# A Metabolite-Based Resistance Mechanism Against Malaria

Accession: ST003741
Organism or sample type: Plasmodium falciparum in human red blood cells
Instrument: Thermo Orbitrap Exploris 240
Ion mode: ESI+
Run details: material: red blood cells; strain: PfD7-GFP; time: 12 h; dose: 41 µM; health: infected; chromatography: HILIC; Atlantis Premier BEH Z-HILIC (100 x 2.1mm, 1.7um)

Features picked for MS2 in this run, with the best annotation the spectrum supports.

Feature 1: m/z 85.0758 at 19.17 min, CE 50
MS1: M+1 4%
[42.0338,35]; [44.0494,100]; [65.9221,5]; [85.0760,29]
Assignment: The ion is C4H9N2+. Estimated probability 0.95.
Peaks: 42.0338 = C2H4N+ | 44.0494 = C2H6N+ | 85.0760 = C4H9N2+ (precursor)

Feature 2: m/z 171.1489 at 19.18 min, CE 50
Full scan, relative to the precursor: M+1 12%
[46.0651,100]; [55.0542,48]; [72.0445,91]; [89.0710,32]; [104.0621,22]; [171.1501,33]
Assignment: C9H19N2O+; most likely C9H18N2O as [M+H]+. No structure assigned. Estimated probability 0.99.
Peaks: 46.0651 = C2H8N+ | 55.0542 = C4H7+ | 72.0445 = C3H6NO+ | 89.0710 = C3H9N2O+ | 171.1501 = C9H19N2O+ (precursor)
Structure candidates for C9H18N2O [M+H]+, most likely first: 3-Cyclohexyl-1,1-dimethylurea, CN(C)C(=O)NC1CCCCC1 31% | not listed 69%

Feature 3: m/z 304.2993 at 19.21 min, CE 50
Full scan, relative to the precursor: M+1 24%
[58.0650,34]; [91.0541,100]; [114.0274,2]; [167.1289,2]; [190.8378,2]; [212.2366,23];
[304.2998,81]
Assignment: Benzododecinium, CCCCCCCCCCCC[N+](C)(C)Cc1ccccc1 or a close isomer (C21H38N, [M]+). Class: Benzene and substituted derivatives. Estimated probability 0.97.
Peaks: 58.0650 = C3H8N+ | 91.0541 = C7H7+ | 212.2366 = C14H30N+ | 304.2998 = C21H38N+ (precursor)
Structure candidates for C21H38N [M]+, most likely first: Benzododecinium, CCCCCCCCCCCC[N+](C)(C)Cc1ccccc1 97% | not listed 3%

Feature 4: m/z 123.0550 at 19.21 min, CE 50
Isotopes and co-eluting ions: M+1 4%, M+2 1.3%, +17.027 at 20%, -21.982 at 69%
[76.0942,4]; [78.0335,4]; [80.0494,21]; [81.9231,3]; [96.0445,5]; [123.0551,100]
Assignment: C6H7N2O+; most likely C6H6N2O as [M+H]+. No structure assigned. Estimated probability 0.91.
Peaks: 78.0335 = C5H4N+ | 80.0494 = C5H6N+ | 96.0445 = C5H6NO+ | 123.0551 = C6H7N2O+ (precursor)
Structure candidates for C6H6N2O [M+H]+, most likely first: Nicotinamide, NC(=O)c1cccnc1 48% | Isonicotinamide, NC(=O)c1ccncc1 15% | not listed 37%

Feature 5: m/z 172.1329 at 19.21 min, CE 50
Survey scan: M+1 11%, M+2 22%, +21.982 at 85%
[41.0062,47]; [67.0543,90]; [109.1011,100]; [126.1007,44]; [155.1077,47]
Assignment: The ion is C9H18NO2+. Estimated probability 1.00.
Peaks: 67.0543 = C5H7+ | 109.1011 = C8H13+

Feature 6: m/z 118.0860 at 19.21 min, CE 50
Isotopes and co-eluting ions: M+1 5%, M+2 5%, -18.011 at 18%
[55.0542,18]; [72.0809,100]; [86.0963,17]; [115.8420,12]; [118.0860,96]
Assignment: The ion is C5H12NO2+. Estimated probability 1.00.
Peaks: 55.0542 = C4H7+ | 72.0809 = C4H10N+ | 118.0860 = C5H12NO2+ (precursor)

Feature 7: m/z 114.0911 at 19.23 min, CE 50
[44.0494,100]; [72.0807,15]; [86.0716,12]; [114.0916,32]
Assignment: The ion is C6H12NO+. Estimated probability 0.99.
Peaks: 44.0494 = C2H6N+ | 72.0807 = C4H10N+ | 114.0916 = C6H12NO+ (precursor)

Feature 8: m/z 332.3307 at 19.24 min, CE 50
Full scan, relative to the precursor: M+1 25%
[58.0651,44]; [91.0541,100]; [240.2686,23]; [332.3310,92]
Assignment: Benzyl-dimethyl-tetradecylammonium, CCCCCCCCCCCCCC[N+](C)(C)Cc1ccccc1 or a close isomer (C23H42N, [M]+). Estimated probability 0.96.
Peaks: 58.0651 = C3H8N+ | 91.0541 = C7H7+ | 240.2686 = C16H34N+ | 332.3310 = C23H42N+ (precursor)
Structure candidates for C23H42N [M]+, most likely first: Benzyl-dimethyl-tetradecylammonium, CCCCCCCCCCCCCC[N+](C)(C)Cc1ccccc1 96% | not listed 4%

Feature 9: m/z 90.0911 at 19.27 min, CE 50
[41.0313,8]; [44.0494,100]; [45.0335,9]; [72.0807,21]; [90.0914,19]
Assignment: C4H12NO+; most likely C4H11NO as [M+H]+. No structure assigned. Class: Organonitrogen compounds. Estimated probability 0.99.
Peaks: 44.0494 = C2H6N+ | 45.0335 = C2H5O+ | 72.0807 = C4H10N+ | 90.0914 = C4H12NO+ (precursor)
Structure candidates for C4H11NO [M+H]+, most likely first: Dimethylethanolamine, CN(C)CCO 30% | 2-(ethylamino)ethanol, CCNCCO 29% | not listed 41%

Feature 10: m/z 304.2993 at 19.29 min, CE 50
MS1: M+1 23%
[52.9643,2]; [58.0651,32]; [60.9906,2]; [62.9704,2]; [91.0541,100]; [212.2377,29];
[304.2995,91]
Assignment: The ion is C21H38N+. Estimated probability 1.00.
Peaks: 58.0651 = C3H8N+ | 91.0541 = C7H7+ | 212.2377 = C14H30N+ | 304.2995 = C21H38N+ (precursor)

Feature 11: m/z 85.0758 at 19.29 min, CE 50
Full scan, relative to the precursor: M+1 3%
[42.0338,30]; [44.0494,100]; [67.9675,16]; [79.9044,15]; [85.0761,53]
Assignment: The ion is C4H9N2+. Estimated probability 0.94.
Peaks: 42.0338 = C2H4N+ | 44.0494 = C2H6N+ | 85.0761 = C4H9N2+ (precursor)

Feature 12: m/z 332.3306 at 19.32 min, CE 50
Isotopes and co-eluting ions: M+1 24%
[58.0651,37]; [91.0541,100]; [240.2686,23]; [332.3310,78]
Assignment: Benzyl-dimethyl-tetradecylammonium, CCCCCCCCCCCCCC[N+](C)(C)Cc1ccccc1 or a close isomer (C23H42N, [M]+). Estimated probability 0.97.
Peaks: 58.0651 = C3H8N+ | 91.0541 = C7H7+ | 240.2686 = C16H34N+ | 332.3310 = C23H42N+ (precursor)
Structure candidates for C23H42N [M]+, most likely first: Benzyl-dimethyl-tetradecylammonium, CCCCCCCCCCCCCC[N+](C)(C)Cc1ccccc1 97% | not listed 3%

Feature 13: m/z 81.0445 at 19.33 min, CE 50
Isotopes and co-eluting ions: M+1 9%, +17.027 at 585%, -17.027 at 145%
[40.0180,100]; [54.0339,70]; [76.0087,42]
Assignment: The ion is C4H5N2+. Estimated probability 0.96.
Peaks: 40.0180 = C2H2N+ | 54.0339 = C3H4N+

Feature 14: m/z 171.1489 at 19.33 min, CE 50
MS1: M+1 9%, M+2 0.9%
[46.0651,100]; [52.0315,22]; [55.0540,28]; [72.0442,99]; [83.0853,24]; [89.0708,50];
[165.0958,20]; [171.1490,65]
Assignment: [M+H]+ of C9H18N2O: 3-Cyclohexyl-1,1-dimethylurea, CN(C)C(=O)NC1CCCCC1. Estimated probability 0.92.
Peaks: 46.0651 = C2H8N+ | 55.0540 = C4H7+ | 72.0442 = C3H6NO+ | 83.0853 = C6H11+ | 89.0708 = C3H9N2O+ | 171.1490 = C9H19N2O+ (precursor)
Structure candidates for C9H18N2O [M+H]+, most likely first: 3-Cyclohexyl-1,1-dimethylurea, CN(C)C(=O)NC1CCCCC1 92% | not listed 8%

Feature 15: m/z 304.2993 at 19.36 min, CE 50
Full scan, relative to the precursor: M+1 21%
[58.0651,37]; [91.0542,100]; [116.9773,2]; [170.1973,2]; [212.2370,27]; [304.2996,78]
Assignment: The ion is C21H38N+. Class: Benzene and substituted derivatives. Estimated probability 1.00.
Peaks: 58.0651 = C3H8N+ | 91.0542 = C7H7+ | 212.2370 = C14H30N+ | 304.2996 = C21H38N+ (precursor)

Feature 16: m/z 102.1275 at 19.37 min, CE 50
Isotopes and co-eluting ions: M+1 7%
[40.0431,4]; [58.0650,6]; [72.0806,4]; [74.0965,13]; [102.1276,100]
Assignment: C6H16N+; most likely C6H15N as [M+H]+. No structure assigned. Estimated probability 0.90.
Peaks: 58.0650 = C3H8N+ | 72.0806 = C4H10N+ | 74.0965 = C4H12N+ | 102.1276 = C6H16N+ (precursor)
Structure candidates for C6H15N [M+H]+, most likely first: Triethylamine, CCN(CC)CC 49% | not listed 51%

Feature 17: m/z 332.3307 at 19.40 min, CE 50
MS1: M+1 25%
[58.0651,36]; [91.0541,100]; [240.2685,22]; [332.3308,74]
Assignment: Benzyl-dimethyl-tetradecylammonium, CCCCCCCCCCCCCC[N+](C)(C)Cc1ccccc1 or a close isomer (C23H42N, [M]+). Estimated probability 0.97.
Peaks: 58.0651 = C3H8N+ | 91.0541 = C7H7+ | 240.2685 = C16H34N+ | 332.3308 = C23H42N+ (precursor)
Structure candidates for C23H42N [M]+, most likely first: Benzyl-dimethyl-tetradecylammonium, CCCCCCCCCCCCCC[N+](C)(C)Cc1ccccc1 97% | not listed 3%

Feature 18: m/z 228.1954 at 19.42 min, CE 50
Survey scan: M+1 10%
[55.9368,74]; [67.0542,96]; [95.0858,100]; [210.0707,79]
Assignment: The ion is C13H26NO2+. Estimated probability 0.99.
Peaks: 67.0542 = C5H7+ | 95.0858 = C7H11+

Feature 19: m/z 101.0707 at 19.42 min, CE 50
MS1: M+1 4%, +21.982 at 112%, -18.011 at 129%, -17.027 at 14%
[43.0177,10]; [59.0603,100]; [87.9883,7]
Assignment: The ion is C4H9N2O+. Estimated probability 0.99.
Peaks: 43.0177 = C2H3O+ | 59.0603 = C2H7N2+

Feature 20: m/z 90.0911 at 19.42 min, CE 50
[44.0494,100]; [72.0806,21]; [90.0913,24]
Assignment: C4H12NO+; most likely C4H11NO as [M+H]+. No structure assigned. Estimated probability 0.99.
Peaks: 44.0494 = C2H6N+ | 72.0806 = C4H10N+ | 90.0913 = C4H12NO+ (precursor)
Structure candidates for C4H11NO [M+H]+, most likely first: Dimethylethanolamine, CN(C)CCO 40% | 2-(ethylamino)ethanol, CCNCCO 12% | 3-(methylamino)propan-1-ol, CNCCCO 4% | not listed 44%

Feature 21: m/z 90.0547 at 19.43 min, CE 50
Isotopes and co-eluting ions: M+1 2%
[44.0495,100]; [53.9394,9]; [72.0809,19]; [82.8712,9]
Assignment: C3H8NO2+; most likely C3H7NO2 as [M+H]+. No structure assigned. Estimated probability 0.99.
Peaks: 44.0495 = C2H6N+
Structure candidates for C3H7NO2 [M+H]+, most likely first: Alanine, CC(N)C(=O)O 21% | Sarcosine, CNCC(=O)O 9% | not listed 70%

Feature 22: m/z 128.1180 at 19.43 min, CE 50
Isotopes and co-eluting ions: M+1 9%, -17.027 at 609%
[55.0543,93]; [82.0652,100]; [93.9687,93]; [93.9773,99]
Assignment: The ion is C6H14N3+. Estimated probability 0.97.
Peaks: 55.0543 = C4H7+ | 82.0652 = C5H8N+

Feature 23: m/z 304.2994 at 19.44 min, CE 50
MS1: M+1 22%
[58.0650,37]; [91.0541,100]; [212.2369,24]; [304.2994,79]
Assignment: Benzododecinium, CCCCCCCCCCCC[N+](C)(C)Cc1ccccc1 or a close isomer (C21H38N, [M]+). Estimated probability 0.97.
Peaks: 58.0650 = C3H8N+ | 91.0541 = C7H7+ | 212.2369 = C14H30N+ | 304.2994 = C21H38N+ (precursor)
Structure candidates for C21H38N [M]+, most likely first: Benzododecinium, CCCCCCCCCCCC[N+](C)(C)Cc1ccccc1 97% | not listed 3%

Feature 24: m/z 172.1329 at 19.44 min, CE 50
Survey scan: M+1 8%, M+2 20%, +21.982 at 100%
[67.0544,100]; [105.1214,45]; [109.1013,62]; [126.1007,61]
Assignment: The ion is C9H18NO2+. Estimated probability 1.00.
Peaks: 67.0544 = C5H7+ | 109.1013 = C8H13+

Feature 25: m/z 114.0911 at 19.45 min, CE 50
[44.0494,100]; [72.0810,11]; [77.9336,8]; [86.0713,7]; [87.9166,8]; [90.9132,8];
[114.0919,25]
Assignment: The ion is C6H12NO+. Estimated probability 0.97.
Peaks: 44.0494 = C2H6N+ | 72.0810 = C4H10N+ | 114.0919 = C6H12NO+ (precursor)
